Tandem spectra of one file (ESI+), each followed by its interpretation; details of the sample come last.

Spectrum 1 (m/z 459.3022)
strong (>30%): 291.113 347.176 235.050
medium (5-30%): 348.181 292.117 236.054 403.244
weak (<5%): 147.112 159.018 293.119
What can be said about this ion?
Peaks explained: 347.176 C20H28O3P+, 291.113 C16H20O3P+, 235.050 C12H12O3P+. Ion C28H44O3P+, likely [M+H]+ of C28H43O3P; structure open. Class: Benzene and substituted derivatives. tR 9.4 min.
Structure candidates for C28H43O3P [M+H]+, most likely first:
- bis(2,4-ditert-butylphenyl) hydrogen phosphite, CC(C)(C)c1ccc(OP(O)Oc2ccc(C(C)(C)C)cc2C(C)(C)C)c(C(C)(C)C)c1: 0.49
- bis(3,5-ditert-butylphenyl) hydrogen phosphite, CC(C)(C)c1cc(OP(O)Oc2cc(C(C)(C)C)cc(C(C)(C)C)c2)cc(C(C)(C)C)c1: 0.03
- bis(3,4-ditert-butylphenyl) hydrogen phosphite, CC(C)(C)c1ccc(OP(O)Oc2ccc(C(C)(C)C)c(C(C)(C)C)c2)cc1C(C)(C)C: 0.03
- not listed: 0.45

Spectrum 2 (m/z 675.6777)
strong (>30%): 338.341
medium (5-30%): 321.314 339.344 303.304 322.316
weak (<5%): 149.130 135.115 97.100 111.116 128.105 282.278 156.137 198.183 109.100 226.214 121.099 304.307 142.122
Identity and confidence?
Assigned ions: 338.341 C22H44NO+, 321.314 C22H41O+, 303.304 C22H39+, 149.130 C11H17+. The ion is C44H87N2O2+. tR 9.2 min.

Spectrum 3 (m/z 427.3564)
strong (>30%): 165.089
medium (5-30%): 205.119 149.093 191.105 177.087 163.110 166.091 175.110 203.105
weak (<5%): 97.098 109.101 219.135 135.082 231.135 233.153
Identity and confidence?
Peaks explained: 205.119 C13H17O2+, 191.105 C12H15O2+, 165.089 C10H13O2+, 163.110 C11H15O+. The ion is C29H47O2+. Class: Prenol lipids. tR 8.3 min.
Structure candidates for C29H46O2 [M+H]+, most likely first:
- CC(C)=CCCC(C)=CCCC(C)CCCC1(C)CCc2c(C)c(O)c(C)c(C)c2O1: 0.48
- not listed: 0.52

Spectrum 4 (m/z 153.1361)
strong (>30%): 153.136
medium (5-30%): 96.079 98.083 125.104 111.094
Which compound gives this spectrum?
The ion is C9H17N2+. Class: Azepanes. tR 12.1 min.

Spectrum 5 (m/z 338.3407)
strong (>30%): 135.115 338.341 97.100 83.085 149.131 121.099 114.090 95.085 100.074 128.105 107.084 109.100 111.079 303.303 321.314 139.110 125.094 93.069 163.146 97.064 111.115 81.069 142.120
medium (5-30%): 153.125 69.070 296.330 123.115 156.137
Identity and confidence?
Fragments: 135.115 C10H15+, 97.100 C7H13+. The ion is C22H44NO+. Class: Fatty Acyls. tR 9.2 min.

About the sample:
Organism: Mus musculus
MS platform: impact
Run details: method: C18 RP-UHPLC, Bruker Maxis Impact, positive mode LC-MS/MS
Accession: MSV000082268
